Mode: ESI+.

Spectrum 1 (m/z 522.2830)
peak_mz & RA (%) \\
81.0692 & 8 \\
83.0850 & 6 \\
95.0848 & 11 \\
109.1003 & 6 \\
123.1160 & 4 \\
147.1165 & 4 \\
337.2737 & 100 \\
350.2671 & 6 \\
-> Composition C24H45NO9P+; not identified further. Likely class: Glycerophospholipids. RT 15.9 min.
Peak assignments: 81.0692: C6H9+; 83.0850: C6H11+; 95.0848: C7H11+; 109.1003: C8H13+; 123.1160: C9H15+; 147.1165: C11H15+; 337.2737: C21H37O3+ (loss of C3H8NO6P); 350.2671: C21H36NO3+ (loss of C3H9O6P)

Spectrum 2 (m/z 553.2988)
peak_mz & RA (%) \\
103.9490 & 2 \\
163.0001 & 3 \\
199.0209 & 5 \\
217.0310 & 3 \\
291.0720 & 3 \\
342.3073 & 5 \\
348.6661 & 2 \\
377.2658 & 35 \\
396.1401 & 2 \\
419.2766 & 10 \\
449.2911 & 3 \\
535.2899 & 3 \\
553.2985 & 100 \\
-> C27H46NaO10+; most likely C27H46O10 as [M+Na]+. No structure assigned. RT 15.6 min.
Candidates for C27H46O10 [M+Na]+, with the chance of each: CCCCCC=CCC=CCCCCCCCC(=O)OCC(O)COC1OC(C(=O)O)C(O)C(O)C1O (20%); not listed (80%)
Peak assignments: 163.0001: C6H4NaO4+; 199.0209: C6H8NaO6+; 217.0310: C6H10NaO7+; 377.2658: C21H38NaO4+ (loss of C6H8O6); 419.2766: C23H40NaO5+ (loss of C4H6O5); 553.2985: precursor

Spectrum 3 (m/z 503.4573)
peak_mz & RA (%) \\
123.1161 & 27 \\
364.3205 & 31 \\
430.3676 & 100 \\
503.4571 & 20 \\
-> Best formula C32H58N2O2 as [M+H]+; not identified further. RT 15.7 min.
Peak assignments: 123.1161: C9H15+; 364.3205: C23H42NO2+ (loss of C9H17N); 430.3676: C28H48NO2+ (loss of C4H11N); 503.4571: precursor

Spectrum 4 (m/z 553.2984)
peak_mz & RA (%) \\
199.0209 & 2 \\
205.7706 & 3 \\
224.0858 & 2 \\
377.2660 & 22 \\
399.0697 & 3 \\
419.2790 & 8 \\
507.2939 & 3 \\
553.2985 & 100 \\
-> C27H46NaO10+; most likely C27H46O10 as [M+Na]+. No structure assigned. RT 16.0 min.
Candidates for C27H46O10 [M+Na]+, with the chance of each: CCCCCC=CCC=CCCCCCCCC(=O)OCC(O)COC1OC(C(=O)O)C(O)C(O)C1O (20%); not listed (80%)
Peak assignments: 199.0209: C6H8NaO6+; 377.2660: C21H38NaO4+ (loss of C6H8O6); 419.2790: C25H39O5+ (loss of C2H7NaO5); 553.2985: precursor

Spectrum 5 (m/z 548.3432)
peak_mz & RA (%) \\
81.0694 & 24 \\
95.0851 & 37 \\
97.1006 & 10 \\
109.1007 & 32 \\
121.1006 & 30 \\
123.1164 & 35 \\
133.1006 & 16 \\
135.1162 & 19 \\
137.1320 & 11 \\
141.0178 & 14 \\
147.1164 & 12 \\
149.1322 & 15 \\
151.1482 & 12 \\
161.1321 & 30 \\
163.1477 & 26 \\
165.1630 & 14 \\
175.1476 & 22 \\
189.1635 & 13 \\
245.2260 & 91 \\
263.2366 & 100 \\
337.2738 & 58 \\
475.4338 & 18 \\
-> C27H50NO10+; most likely C27H46O10 as [M+NH4]+. No structure assigned. RT 15.9 min.
Peak assignments: 81.0694: C6H9+; 95.0851: C7H11+; 97.1006: C7H13+; 109.1007: C8H13+; 121.1006: C9H13+; 123.1164: C9H15+; 133.1006: C10H13+; 135.1162: C10H15+; 137.1320: C10H17+; 141.0178: C6H5O4+; 147.1164: C11H15+; 149.1322: C11H17+; 151.1482: C11H19+; 161.1321: C12H17+; 163.1477: C12H19+; 165.1630: C12H21+; 175.1476: C13H19+; 189.1635: C14H21+; 245.2260: C18H29+; 263.2366: C18H31O+

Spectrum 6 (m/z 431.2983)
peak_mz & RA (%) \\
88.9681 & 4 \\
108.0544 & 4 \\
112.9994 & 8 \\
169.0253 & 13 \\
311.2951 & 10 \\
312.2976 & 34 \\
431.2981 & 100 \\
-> No annotation. RT 15.4 min.

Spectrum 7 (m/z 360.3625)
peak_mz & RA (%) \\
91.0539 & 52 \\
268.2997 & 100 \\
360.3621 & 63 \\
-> Cetalkonium, CCCCCCCCCCCCCCCC[N+](C)(C)Cc1ccccc1 or a close isomer (C25H46N, [M]+). Likely class: Benzene and substituted derivatives. RT 15.0 min.
Candidates for C25H46N [M]+, with the chance of each: Cetalkonium, CCCCCCCCCCCCCCCC[N+](C)(C)Cc1ccccc1 (96%); not listed (4%)
Peak assignments: 91.0539: C7H7+; 268.2997: C18H38N+ (loss of C7H8); 360.3621: precursor

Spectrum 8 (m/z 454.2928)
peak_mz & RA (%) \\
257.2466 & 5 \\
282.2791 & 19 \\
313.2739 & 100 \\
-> Fragments are those of a lysophosphatidylethanolamine. Mass fits LPE 16:0, C21H44NO7P, as [M+H]+. Branching and the place of the chain on the backbone are not determined. RT 15.6 min.
Peak assignments: 257.2466: C16H33O2+ (loss of C5H12NO5P); 282.2791: C18H36NO+ (loss of C3H9O6P)

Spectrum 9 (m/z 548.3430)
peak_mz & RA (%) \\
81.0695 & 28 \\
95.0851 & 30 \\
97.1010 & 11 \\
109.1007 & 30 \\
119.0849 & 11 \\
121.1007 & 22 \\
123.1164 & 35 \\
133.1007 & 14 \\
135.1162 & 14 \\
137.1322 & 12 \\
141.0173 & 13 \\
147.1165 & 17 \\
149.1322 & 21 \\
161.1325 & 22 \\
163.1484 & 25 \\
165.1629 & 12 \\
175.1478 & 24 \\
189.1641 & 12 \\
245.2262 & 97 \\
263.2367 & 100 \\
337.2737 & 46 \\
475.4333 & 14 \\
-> C27H50NO10+; most likely C27H46O10 as [M+NH4]+. No structure assigned. RT 16.0 min.
Peak assignments: 81.0695: C6H9+; 95.0851: C7H11+; 97.1010: C7H13+; 109.1007: C8H13+; 119.0849: C9H11+; 121.1007: C9H13+; 123.1164: C9H15+; 133.1007: C10H13+; 135.1162: C10H15+; 137.1322: C10H17+; 141.0173: C6H5O4+; 147.1165: C11H15+; 149.1322: C11H17+; 161.1325: C12H17+; 163.1484: C12H19+; 165.1629: C12H21+; 175.1478: C13H19+; 189.1641: C14H21+; 245.2262: C18H29+; 263.2367: C18H31O+; 337.2737: C21H37O3+

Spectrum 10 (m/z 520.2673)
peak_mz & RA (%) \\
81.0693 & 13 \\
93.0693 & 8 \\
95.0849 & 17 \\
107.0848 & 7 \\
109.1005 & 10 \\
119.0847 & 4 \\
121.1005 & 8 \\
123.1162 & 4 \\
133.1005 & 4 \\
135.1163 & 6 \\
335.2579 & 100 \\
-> Composition C24H43NO9P+; not identified further. Likely class: Glycerophospholipids. RT 14.4 min.
Peak assignments: 81.0693: C6H9+; 93.0693: C7H9+; 95.0849: C7H11+; 107.0848: C8H11+; 109.1005: C8H13+; 119.0847: C9H11+; 121.1005: C9H13+; 123.1162: C9H15+; 133.1005: C10H13+; 135.1163: C10H15+; 335.2579: C21H35O3+ (loss of C3H8NO6P)

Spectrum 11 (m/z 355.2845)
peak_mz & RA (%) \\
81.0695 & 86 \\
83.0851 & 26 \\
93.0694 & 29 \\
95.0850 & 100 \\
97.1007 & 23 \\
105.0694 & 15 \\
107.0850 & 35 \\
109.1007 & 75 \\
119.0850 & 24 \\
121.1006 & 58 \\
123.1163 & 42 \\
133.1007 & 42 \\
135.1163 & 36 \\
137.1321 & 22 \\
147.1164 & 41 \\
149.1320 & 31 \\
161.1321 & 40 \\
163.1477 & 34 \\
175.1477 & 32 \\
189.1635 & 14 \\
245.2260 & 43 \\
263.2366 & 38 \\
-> C21H39O4+; most likely C21H38O4 as [M+H]+. No structure assigned. Likely class: Fatty Acyls. RT 14.8 min.
Peak assignments: 81.0695: C6H9+; 83.0851: C6H11+; 93.0694: C7H9+; 95.0850: C7H11+; 97.1007: C7H13+; 105.0694: C8H9+; 107.0850: C8H11+; 109.1007: C8H13+; 119.0850: C9H11+; 121.1006: C9H13+; 123.1163: C9H15+; 133.1007: C10H13+; 135.1163: C10H15+; 137.1321: C10H17+; 147.1164: C11H15+; 149.1320: C11H17+; 161.1321: C12H17+ (loss of C9H22O4); 163.1477: C12H19+ (loss of C9H20O4); 175.1477: C13H19+ (loss of C8H20O4); 189.1635: C14H21+ (loss of C7H18O4); 245.2260: C18H29+ (loss of C3H10O4); 263.2366: C18H31O+ (loss of C3H8O3)

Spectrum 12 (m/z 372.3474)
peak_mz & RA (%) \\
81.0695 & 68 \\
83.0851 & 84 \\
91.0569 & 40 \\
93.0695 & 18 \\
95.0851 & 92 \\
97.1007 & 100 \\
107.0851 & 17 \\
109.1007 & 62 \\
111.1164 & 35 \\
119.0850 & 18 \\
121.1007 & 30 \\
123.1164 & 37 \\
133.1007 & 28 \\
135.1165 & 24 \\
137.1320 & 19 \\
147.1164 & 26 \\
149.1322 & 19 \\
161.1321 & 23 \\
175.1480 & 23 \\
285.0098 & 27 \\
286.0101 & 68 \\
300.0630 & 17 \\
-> Composition C22H46NO3+; not identified further. RT 16.3 min.
Peak assignments: 81.0695: C6H9+; 83.0851: C6H11+; 93.0695: C7H9+; 95.0851: C7H11+; 97.1007: C7H13+; 107.0851: C8H11+; 109.1007: C8H13+; 111.1164: C8H15+; 119.0850: C9H11+; 121.1007: C9H13+; 123.1164: C9H15+; 133.1007: C10H13+; 135.1165: C10H15+; 137.1320: C10H17+; 147.1164: C11H15+; 149.1322: C11H17+; 161.1321: C12H17+; 175.1480: C13H19+ (loss of C9H27NO3)

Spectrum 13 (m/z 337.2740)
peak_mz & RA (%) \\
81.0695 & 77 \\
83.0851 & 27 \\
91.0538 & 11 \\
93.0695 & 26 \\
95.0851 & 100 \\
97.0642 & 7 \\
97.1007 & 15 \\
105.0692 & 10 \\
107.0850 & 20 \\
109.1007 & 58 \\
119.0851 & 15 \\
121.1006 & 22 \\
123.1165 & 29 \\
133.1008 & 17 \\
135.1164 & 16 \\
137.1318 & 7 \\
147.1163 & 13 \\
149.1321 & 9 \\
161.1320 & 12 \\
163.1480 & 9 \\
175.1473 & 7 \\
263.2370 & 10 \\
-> Composition C21H37O3+; not identified further. RT 14.8 min.
Peak assignments: 81.0695: C6H9+; 83.0851: C6H11+; 91.0538: C7H7+; 93.0695: C7H9+; 95.0851: C7H11+; 97.0642: C6H9O+; 97.1007: C7H13+; 105.0692: C8H9+; 107.0850: C8H11+; 109.1007: C8H13+; 119.0851: C9H11+; 121.1006: C9H13+; 123.1165: C9H15+; 133.1008: C10H13+; 135.1164: C10H15+; 137.1318: C10H17+; 147.1163: C11H15+ (loss of C10H22O3); 149.1321: C11H17+ (loss of C10H20O3); 161.1320: C12H17+ (loss of C9H20O3); 163.1480: C12H19+ (loss of C9H18O3); 175.1473: C13H19+ (loss of C8H18O3); 263.2370: C18H31O+ (loss of C3H6O2)

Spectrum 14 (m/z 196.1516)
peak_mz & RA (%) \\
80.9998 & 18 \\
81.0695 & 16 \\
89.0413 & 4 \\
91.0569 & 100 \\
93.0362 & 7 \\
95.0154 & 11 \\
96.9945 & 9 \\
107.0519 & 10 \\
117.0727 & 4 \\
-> Unknown. RT 15.7 min.

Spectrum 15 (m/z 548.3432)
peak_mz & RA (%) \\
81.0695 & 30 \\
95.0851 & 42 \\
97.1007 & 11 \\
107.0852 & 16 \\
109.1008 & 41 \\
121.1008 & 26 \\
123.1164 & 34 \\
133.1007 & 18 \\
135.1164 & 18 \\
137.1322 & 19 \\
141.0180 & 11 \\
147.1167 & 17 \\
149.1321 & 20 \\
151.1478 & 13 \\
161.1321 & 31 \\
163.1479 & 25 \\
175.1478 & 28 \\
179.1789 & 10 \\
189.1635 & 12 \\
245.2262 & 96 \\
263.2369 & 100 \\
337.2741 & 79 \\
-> C27H50NO10+; most likely C27H46O10 as [M+NH4]+. No structure assigned. Likely class: Fatty Acyls. RT 15.7 min.
Peak assignments: 81.0695: C6H9+; 95.0851: C7H11+; 97.1007: C7H13+; 107.0852: C8H11+; 109.1008: C8H13+; 121.1008: C9H13+; 123.1164: C9H15+; 133.1007: C10H13+; 135.1164: C10H15+; 137.1322: C10H17+; 141.0180: C6H5O4+; 147.1167: C11H15+; 149.1321: C11H17+; 151.1478: C11H19+; 161.1321: C12H17+; 163.1479: C12H19+; 175.1478: C13H19+; 179.1789: C13H23+; 189.1635: C14H21+; 245.2262: C18H29+; 263.2369: C18H31O+

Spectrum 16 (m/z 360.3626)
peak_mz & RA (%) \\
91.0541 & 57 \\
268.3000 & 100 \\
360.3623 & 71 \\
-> Cetalkonium, CCCCCCCCCCCCCCCC[N+](C)(C)Cc1ccccc1 or a close isomer (C25H46N, [M]+). Likely class: Benzene and substituted derivatives. RT 15.1 min.
Candidates for C25H46N [M]+, with the chance of each: Cetalkonium, CCCCCCCCCCCCCCCC[N+](C)(C)Cc1ccccc1 (96%); not listed (4%)
Peak assignments: 91.0541: C7H7+; 268.3000: C18H38N+ (loss of C7H8); 360.3623: precursor

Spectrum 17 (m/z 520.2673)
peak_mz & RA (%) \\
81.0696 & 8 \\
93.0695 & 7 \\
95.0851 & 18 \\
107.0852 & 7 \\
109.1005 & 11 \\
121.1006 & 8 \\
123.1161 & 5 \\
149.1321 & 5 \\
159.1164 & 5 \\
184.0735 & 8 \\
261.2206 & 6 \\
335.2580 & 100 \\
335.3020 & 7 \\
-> Composition C24H43NO9P+; not identified further. Likely class: Glycerophospholipids. RT 14.5 min.
Peak assignments: 81.0696: C6H9+; 93.0695: C7H9+; 95.0851: C7H11+; 107.0852: C8H11+; 109.1005: C8H13+; 121.1006: C9H13+; 123.1161: C9H15+; 149.1321: C11H17+; 159.1164: C12H15+; 184.0735: C5H15NO4P+; 261.2206: C18H29O+; 335.2580: C21H35O3+ (loss of C3H8NO6P)

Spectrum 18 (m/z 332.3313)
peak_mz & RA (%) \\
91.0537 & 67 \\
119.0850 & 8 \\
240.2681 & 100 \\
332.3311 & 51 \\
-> Benzyl-dimethyl-tetradecylammonium, CCCCCCCCCCCCCC[N+](C)(C)Cc1ccccc1 or a close isomer (C23H42N, [M]+). Likely class: Benzene and substituted derivatives. RT 14.8 min.
Candidates for C23H42N [M]+, with the chance of each: Benzyl-dimethyl-tetradecylammonium, CCCCCCCCCCCCCC[N+](C)(C)Cc1ccccc1 (98%); not listed (2%)
Peak assignments: 91.0537: C7H7+; 119.0850: C9H11+; 240.2681: C16H34N+ (loss of C7H8); 332.3311: precursor

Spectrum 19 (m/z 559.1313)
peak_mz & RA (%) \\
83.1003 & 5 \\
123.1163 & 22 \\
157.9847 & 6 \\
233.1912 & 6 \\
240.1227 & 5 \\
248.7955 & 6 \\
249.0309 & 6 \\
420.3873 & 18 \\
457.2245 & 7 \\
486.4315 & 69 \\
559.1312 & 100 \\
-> Unassigned. RT 16.1 min.

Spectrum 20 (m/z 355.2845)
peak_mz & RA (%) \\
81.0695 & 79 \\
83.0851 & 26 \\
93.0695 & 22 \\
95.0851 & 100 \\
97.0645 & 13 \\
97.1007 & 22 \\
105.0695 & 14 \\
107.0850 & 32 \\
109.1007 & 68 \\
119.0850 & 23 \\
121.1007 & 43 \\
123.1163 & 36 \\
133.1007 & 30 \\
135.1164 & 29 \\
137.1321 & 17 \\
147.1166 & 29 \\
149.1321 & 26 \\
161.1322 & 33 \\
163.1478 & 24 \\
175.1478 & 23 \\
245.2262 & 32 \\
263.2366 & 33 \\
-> Composition C21H39O4+; not identified further. RT 14.6 min.
Peak assignments: 81.0695: C6H9+; 83.0851: C6H11+; 93.0695: C7H9+; 95.0851: C7H11+; 97.0645: C6H9O+; 97.1007: C7H13+; 105.0695: C8H9+; 107.0850: C8H11+; 109.1007: C8H13+; 119.0850: C9H11+; 121.1007: C9H13+; 123.1163: C9H15+; 133.1007: C10H13+; 135.1164: C10H15+; 137.1321: C10H17+; 147.1166: C11H15+; 149.1321: C11H17+; 161.1322: C12H17+ (loss of C9H22O4); 163.1478: C12H19+ (loss of C9H20O4); 175.1478: C13H19+ (loss of C8H20O4); 245.2262: C18H29+ (loss of C3H10O4); 263.2366: C18H31O+ (loss of C3H8O3)

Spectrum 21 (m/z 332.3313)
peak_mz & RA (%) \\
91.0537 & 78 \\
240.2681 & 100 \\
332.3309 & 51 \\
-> Composition C23H42N+; not identified further. Likely class: Benzene and substituted derivatives. RT 14.7 min.
Peak assignments: 91.0537: C7H7+; 240.2681: C16H34N+ (loss of C7H8); 332.3309: precursor

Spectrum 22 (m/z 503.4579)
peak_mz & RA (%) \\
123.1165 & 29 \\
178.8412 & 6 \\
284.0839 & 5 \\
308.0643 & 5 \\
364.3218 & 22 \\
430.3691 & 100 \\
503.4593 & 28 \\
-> Not annotated. RT 15.9 min.

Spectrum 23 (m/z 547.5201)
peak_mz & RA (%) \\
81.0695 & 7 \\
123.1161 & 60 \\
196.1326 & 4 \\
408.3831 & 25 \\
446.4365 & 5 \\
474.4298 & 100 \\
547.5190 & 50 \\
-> Composition C35H67N2O2+; not identified further. RT 16.3 min.
Peak assignments: 81.0695: C6H9+; 123.1161: C9H15+; 196.1326: C11H18NO2+; 408.3831: C26H50NO2+ (loss of C9H17N); 474.4298: C31H56NO2+ (loss of C4H11N); 547.5190: precursor

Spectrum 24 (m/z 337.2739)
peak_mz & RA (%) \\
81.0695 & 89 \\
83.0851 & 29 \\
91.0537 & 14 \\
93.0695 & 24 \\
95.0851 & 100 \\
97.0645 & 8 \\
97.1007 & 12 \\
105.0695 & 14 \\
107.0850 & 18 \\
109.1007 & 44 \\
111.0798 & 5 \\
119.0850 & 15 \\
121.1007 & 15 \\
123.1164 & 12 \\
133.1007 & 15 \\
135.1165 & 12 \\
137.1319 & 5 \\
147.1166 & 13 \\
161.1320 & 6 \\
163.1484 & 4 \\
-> Composition C21H37O3+; not identified further. RT 14.3 min.
Peak assignments: 81.0695: C6H9+; 83.0851: C6H11+; 91.0537: C7H7+; 93.0695: C7H9+; 95.0851: C7H11+; 97.0645: C6H9O+; 97.1007: C7H13+; 105.0695: C8H9+; 107.0850: C8H11+; 109.1007: C8H13+; 111.0798: C7H11O+; 119.0850: C9H11+; 121.1007: C9H13+; 123.1164: C9H15+; 133.1007: C10H13+; 135.1165: C10H15+; 137.1319: C10H17+; 147.1166: C11H15+ (loss of C10H22O3); 161.1320: C12H17+ (loss of C9H20O3); 163.1484: C12H19+ (loss of C9H18O3)

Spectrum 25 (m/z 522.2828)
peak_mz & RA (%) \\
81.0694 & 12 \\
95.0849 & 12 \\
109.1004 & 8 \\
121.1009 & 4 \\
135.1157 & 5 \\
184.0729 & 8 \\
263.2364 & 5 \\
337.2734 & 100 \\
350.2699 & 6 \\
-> Composition C24H45NO9P+; not identified further. Likely class: Glycerophospholipids. RT 15.9 min.
Peak assignments: 81.0694: C6H9+; 95.0849: C7H11+; 109.1004: C8H13+; 121.1009: C9H13+; 135.1157: C10H15+; 184.0729: C5H15NO4P+; 263.2364: C18H31O+; 337.2734: C21H37O3+ (loss of C3H8NO6P)

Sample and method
Sample origin: Sorghum bicolor
MS platform: Orbitrap Fusion
Method: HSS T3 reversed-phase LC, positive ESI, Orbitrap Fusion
Strain: accession PI29
Material: root
Project: Sorghum Root Metabolomics
